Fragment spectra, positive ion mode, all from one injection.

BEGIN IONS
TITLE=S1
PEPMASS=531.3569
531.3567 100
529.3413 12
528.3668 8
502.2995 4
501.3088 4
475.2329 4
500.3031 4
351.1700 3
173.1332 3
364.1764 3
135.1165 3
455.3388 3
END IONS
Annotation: No annotation. RT = 11.8 min

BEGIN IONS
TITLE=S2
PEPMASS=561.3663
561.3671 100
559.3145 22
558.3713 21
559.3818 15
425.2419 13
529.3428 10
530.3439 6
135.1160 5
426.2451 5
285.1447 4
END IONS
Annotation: No confident match or formula. RT = 11.8 min

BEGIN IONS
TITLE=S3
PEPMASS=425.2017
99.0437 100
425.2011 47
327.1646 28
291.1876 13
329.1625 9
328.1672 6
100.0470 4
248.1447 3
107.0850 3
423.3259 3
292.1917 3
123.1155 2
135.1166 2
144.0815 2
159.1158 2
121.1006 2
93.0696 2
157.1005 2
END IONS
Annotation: No annotation. RT = 11.7 min

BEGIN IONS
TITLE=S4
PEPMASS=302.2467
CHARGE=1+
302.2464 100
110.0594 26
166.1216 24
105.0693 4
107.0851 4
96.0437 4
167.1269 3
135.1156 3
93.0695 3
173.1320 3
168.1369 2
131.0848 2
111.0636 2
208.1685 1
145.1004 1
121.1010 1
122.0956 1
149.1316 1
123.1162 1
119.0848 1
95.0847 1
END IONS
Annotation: Likely formula C20H31NO ([M+H]+, ion C20H32NO+). RT = 11.9 min.
Peak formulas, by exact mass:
  302.2464 = C20H32NO+ precursor
  208.1685 = C13H22NO+ loss of C7H10
  173.1320 = C13H17+
  166.1216 = C10H16NO+
  149.1316 = C11H17+
  145.1004 = C11H13+
  131.0848 = C10H11+
  123.1162 = C9H15+
  122.0956 = C8H12N+
  119.0848 = C9H11+
  110.0594 = C6H8NO+
  107.0851 = C8H11+
  105.0693 = C8H9+
  96.0437 = C5H6NO+
  95.0847 = C7H11+
  93.0695 = C7H9+

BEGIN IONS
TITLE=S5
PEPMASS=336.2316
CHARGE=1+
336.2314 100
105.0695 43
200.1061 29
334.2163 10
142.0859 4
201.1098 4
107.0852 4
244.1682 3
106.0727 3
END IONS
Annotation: Likely formula C23H29NO ([M+H]+, ion C23H30NO+). RT = 11.6 min.
Peak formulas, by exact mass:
  336.2314 = C23H30NO+ precursor
  244.1682 = C16H22NO+ loss of C7H8
  200.1061 = C13H14NO+
  107.0852 = C8H11+
  105.0695 = C8H9+
Chance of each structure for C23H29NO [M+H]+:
  C=C1CCCC2(C)CC3C(=C(C)C(=O)N3CCc3ccccc3)CC12 (in silico) 8%
  C=C1C=CCC(C)(C)C1CCC1=CCN(CCc2ccccc2)C1=O (in silico) 4%
  other 88%

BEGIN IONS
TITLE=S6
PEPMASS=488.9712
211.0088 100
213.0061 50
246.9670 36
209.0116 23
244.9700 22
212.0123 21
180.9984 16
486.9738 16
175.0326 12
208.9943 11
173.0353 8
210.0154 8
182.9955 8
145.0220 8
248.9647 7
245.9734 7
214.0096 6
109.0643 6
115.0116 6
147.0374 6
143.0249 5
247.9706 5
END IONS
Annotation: Not annotated. RT = 11.9 min

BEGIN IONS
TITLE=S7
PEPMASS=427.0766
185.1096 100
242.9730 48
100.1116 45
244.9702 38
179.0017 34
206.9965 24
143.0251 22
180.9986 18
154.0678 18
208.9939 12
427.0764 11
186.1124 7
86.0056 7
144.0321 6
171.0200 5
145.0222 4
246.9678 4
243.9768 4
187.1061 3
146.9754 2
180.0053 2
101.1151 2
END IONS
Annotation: Unknown. RT = 12.1 min

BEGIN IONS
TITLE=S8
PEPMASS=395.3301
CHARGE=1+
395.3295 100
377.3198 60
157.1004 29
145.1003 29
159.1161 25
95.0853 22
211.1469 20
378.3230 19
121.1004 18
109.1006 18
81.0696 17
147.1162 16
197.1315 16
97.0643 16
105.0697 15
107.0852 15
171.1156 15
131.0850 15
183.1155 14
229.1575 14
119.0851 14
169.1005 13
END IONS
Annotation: The ion is C28H43O+. RT = 12.0 min.
Peak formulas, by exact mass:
  395.3295 = C28H43O+ precursor
  377.3198 = C28H41+ loss of H2O
  229.1575 = C16H21O+
  211.1469 = C16H19+
  197.1315 = C15H17+
  183.1155 = C14H15+
  171.1156 = C13H15+
  169.1005 = C13H13+
  159.1161 = C12H15+
  157.1004 = C12H13+
  147.1162 = C11H15+
  145.1003 = C11H13+
  131.0850 = C10H11+
  119.0851 = C9H11+
  109.1006 = C8H13+
  107.0852 = C8H11+
  105.0697 = C8H9+
  97.0643 = C6H9O+
  95.0853 = C7H11+
  81.0696 = C6H9+
Chance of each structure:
  CC(C)C(C)C=CC(C)C1CCC2C3=CC=C4CC(O)C=CC4(C)C3CCC21C as [M+H]+ 8%
  1alpha-hydroxyvitamin D2, C=C1C(=CC=C2CCCC3(C)C2CCC3C(C)C=CC(C)C(C)C)CC(O)CC1O as [M+H-H2O]+ 4%
  other 88%

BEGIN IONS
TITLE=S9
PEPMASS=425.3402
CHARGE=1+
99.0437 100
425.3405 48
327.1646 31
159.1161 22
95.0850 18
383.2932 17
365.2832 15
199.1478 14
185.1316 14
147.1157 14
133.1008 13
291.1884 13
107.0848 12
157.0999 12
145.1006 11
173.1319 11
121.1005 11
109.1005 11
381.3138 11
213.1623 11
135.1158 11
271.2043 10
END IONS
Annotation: The ion is C29H45O2+. RT = 11.8 min.
Peak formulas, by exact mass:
  425.3405 = C29H45O2+ precursor
  383.2932 = C26H39O2+ loss of C3H6
  381.3138 = C27H41O+ loss of C2H4O
  365.2832 = C26H37O+ loss of C3H8O
  271.2043 = C19H27O+
  213.1623 = C16H21+
  199.1478 = C15H19+
  185.1316 = C14H17+
  173.1319 = C13H17+
  159.1161 = C12H15+
  147.1157 = C11H15+
  145.1006 = C11H13+
  133.1008 = C10H13+
  109.1005 = C8H13+
  107.0848 = C8H11+
  99.0437 = C5H7O2+
  95.0850 = C7H11+

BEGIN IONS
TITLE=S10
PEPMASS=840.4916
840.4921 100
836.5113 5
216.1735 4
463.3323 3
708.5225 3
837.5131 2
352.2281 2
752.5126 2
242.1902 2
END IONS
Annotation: No annotation. RT = 11.8 min

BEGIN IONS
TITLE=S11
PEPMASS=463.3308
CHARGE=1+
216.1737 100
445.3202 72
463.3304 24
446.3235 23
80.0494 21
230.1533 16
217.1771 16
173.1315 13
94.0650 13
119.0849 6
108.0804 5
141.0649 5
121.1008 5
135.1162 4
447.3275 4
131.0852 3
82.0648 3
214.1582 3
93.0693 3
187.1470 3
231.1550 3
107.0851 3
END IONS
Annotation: The ion is C30H43N2O2+. RT = 11.6 min.
Peak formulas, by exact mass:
  463.3304 = C30H43N2O2+ precursor
  445.3202 = C30H41N2O+ loss of H2O
  230.1533 = C15H20NO+
  216.1737 = C15H22N+
  173.1315 = C13H17+
  141.0649 = C6H9N2O2+
  119.0849 = C9H11+
  108.0804 = C7H10N+
  94.0650 = C6H8N+
  80.0494 = C5H6N+

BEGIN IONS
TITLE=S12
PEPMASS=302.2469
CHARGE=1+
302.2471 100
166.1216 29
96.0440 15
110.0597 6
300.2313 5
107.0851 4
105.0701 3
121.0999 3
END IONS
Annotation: The ion is C20H32NO+. RT = 11.6 min.
Peak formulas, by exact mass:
  302.2471 = C20H32NO+ precursor
  166.1216 = C10H16NO+
  110.0597 = C6H8NO+
  107.0851 = C8H11+
  105.0701 = C8H9+
  96.0440 = C5H6NO+

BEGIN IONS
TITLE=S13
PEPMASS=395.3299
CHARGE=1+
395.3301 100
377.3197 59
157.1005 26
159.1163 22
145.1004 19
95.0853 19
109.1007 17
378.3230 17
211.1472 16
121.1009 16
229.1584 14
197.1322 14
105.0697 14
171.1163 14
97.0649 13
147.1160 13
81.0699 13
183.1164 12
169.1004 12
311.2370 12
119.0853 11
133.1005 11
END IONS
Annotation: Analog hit: Ergosterol | CC(C)C(C)C=CC(C)C1CCC2C3=CC=C4CC(O)CCC4(C)C3CCC21C | [M+H]+ | delta -2.0157 | -H2. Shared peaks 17, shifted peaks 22. Formula C28H42O, [M+H]+. Probably two fewer hydrogens (one more ring or double bond); the site is not known. Treat the relationship as a lead only. RT = 12.0 min.
Peak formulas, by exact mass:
  395.3301 = C28H43O+ precursor
  377.3197 = C28H41+ loss of H2O
  311.2370 = C22H31O+ loss of C6H12
  229.1584 = C16H21O+
  211.1472 = C16H19+
  197.1322 = C15H17+
  183.1164 = C14H15+
  171.1163 = C13H15+
  169.1004 = C13H13+
  159.1163 = C12H15+
  157.1005 = C12H13+
  147.1160 = C11H15+
  145.1004 = C11H13+
  133.1005 = C10H13+
  119.0853 = C9H11+
  109.1007 = C8H13+
  105.0697 = C8H9+
  95.0853 = C7H11+
  81.0699 = C6H9+

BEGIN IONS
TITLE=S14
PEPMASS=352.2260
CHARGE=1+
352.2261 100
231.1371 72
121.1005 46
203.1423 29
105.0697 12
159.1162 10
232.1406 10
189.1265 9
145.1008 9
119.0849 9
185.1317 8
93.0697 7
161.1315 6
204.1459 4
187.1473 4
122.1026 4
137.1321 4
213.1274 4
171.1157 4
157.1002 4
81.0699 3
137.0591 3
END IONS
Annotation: The ion is C23H30NO2+. RT = 11.6 min.
Peak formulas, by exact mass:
  352.2261 = C23H30NO2+ precursor
  231.1371 = C15H19O2+
  213.1274 = C15H17O+
  203.1423 = C14H19O+
  189.1265 = C13H17O+
  187.1473 = C14H19+
  185.1317 = C14H17+
  171.1157 = C13H15+
  161.1315 = C12H17+
  159.1162 = C12H15+
  157.1002 = C12H13+
  145.1008 = C11H13+
  137.1321 = C10H17+
  137.0591 = C8H9O2+
  119.0849 = C9H11+
  105.0697 = C8H9+
  93.0697 = C7H9+
  81.0699 = C6H9+

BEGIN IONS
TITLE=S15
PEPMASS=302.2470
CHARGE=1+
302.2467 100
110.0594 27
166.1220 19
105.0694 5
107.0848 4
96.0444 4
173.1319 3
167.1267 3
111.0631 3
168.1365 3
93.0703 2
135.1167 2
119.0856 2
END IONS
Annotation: The ion is C20H32NO+. RT = 11.9 min.
Peak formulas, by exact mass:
  302.2467 = C20H32NO+ precursor
  173.1319 = C13H17+
  166.1220 = C10H16NO+
  119.0856 = C9H11+
  110.0594 = C6H8NO+
  107.0848 = C8H11+
  105.0694 = C8H9+
  96.0444 = C5H6NO+
  93.0703 = C7H9+

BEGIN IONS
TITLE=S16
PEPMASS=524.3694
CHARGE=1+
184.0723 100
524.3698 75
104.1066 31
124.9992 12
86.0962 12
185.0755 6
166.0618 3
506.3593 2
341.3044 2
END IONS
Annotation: Lipid: LPC 18:0 (C26H54NO7P, [M+H]+). RT = 11.6 min.
Peak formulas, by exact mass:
  524.3698 = C26H55NO7P+ precursor
  184.0723 = C5H15NO4P+
  124.9992 = C2H6O4P+
  104.1066 = C5H14NO+
  86.0962 = C5H12N+

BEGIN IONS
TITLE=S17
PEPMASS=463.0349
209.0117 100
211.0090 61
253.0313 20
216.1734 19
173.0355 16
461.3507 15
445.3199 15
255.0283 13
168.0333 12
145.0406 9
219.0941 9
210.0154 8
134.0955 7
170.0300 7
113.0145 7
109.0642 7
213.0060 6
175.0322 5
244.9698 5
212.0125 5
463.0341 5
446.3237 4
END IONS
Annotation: No annotation. RT = 11.9 min

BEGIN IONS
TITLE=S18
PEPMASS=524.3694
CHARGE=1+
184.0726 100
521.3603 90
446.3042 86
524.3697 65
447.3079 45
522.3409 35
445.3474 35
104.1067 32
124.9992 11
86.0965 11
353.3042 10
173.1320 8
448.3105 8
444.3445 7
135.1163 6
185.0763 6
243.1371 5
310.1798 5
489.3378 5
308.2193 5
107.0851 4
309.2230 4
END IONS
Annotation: Lipid: LPC 18:0 (C26H54NO7P, [M+H]+). RT = 11.8 min.
Peak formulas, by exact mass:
  524.3697 = C26H55NO7P+ precursor
  446.3042 = C23H45NO5P+ loss of C3H10O2
  353.3042 = C22H41O3+
  243.1371 = C16H19O2+
  184.0726 = C5H15NO4P+
  173.1320 = C13H17+
  124.9992 = C2H6O4P+
  107.0851 = C8H11+
  104.1067 = C5H14NO+
  86.0965 = C5H12N+

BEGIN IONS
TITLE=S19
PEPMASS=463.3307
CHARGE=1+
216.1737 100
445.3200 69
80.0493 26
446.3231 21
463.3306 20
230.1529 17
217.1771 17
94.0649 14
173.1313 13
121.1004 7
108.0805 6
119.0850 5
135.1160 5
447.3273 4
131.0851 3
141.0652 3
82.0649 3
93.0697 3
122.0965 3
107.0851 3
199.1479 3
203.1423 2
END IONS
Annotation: The ion is C30H43N2O2+. RT = 11.7 min.
Peak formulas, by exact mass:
  463.3306 = C30H43N2O2+ precursor
  445.3200 = C30H41N2O+ loss of H2O
  230.1529 = C15H20NO+
  216.1737 = C15H22N+
  173.1313 = C13H17+
  119.0850 = C9H11+
  108.0805 = C7H10N+
  94.0649 = C6H8N+
  80.0493 = C5H6N+

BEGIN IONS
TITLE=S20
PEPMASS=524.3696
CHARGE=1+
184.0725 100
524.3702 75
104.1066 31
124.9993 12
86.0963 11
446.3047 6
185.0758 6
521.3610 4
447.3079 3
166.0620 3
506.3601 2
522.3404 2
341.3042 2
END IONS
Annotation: lysophosphatidylcholine; LPC 18:0; C26H54NO7P; [M+H]+. RT = 11.6 min.
Peak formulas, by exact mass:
  524.3702 = C26H55NO7P+ precursor
  184.0725 = C5H15NO4P+
  124.9993 = C2H6O4P+
  104.1066 = C5H14NO+
  86.0963 = C5H12N+

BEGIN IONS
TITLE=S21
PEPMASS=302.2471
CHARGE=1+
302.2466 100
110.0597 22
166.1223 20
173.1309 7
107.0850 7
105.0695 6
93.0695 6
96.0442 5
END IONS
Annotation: Likely formula C20H31NO ([M+H]+, ion C20H32NO+). RT = 12.0 min.
Peak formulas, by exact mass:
  302.2466 = C20H32NO+ precursor
  166.1223 = C10H16NO+
  110.0597 = C6H8NO+
  107.0850 = C8H11+
  105.0695 = C8H9+
  96.0442 = C5H6NO+
  93.0695 = C7H9+

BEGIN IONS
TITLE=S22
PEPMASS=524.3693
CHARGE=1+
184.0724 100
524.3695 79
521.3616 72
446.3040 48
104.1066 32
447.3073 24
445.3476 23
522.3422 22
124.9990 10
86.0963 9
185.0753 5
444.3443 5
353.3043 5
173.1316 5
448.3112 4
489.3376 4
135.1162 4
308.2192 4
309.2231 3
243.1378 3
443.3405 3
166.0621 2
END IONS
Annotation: [M+H]+ of LPC 18:0, C26H54NO7P (rule-based lipid annotation). RT = 11.7 min.
Peak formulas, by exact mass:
  524.3695 = C26H55NO7P+ precursor
  446.3040 = C23H45NO5P+ loss of C3H10O2
  353.3043 = C22H41O3+
  184.0724 = C5H15NO4P+
  173.1316 = C13H17+
  124.9990 = C2H6O4P+
  104.1066 = C5H14NO+
  86.0963 = C5H12N+

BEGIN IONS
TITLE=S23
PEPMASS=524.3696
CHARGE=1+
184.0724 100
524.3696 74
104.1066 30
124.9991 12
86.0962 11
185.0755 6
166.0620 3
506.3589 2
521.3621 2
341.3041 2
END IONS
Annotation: Lipid: LPC 18:0 (C26H54NO7P, [M+H]+). The spectrum gives chain length, not branching or attachment site. RT = 11.6 min.
Peak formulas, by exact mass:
  524.3696 = C26H55NO7P+ precursor
  184.0724 = C5H15NO4P+
  124.9991 = C2H6O4P+
  104.1066 = C5H14NO+
  86.0962 = C5H12N+

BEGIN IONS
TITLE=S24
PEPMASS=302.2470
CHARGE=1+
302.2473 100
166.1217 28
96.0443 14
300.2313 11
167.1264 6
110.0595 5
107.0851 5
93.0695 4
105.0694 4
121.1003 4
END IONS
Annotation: The ion is C20H32NO+. RT = 11.6 min.
Peak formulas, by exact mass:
  302.2473 = C20H32NO+ precursor
  166.1217 = C10H16NO+
  110.0595 = C6H8NO+
  107.0851 = C8H11+
  105.0694 = C8H9+
  96.0443 = C5H6NO+
  93.0695 = C7H9+

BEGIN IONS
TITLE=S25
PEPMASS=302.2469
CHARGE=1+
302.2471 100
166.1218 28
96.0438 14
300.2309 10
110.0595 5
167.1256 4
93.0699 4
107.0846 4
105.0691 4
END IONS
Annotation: The ion is C20H32NO+. RT = 11.6 min.
Peak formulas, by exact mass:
  302.2471 = C20H32NO+ precursor
  166.1218 = C10H16NO+
  110.0595 = C6H8NO+
  107.0846 = C8H11+
  105.0691 = C8H9+
  96.0438 = C5H6NO+
  93.0699 = C7H9+

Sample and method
Organism or sample type: Dysidea (sponge)
Material: frozen sponge tissue
Method: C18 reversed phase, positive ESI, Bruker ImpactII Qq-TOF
Extract: dichloromethane-methanol (1:1)
Setting: Solomon Islands
Title: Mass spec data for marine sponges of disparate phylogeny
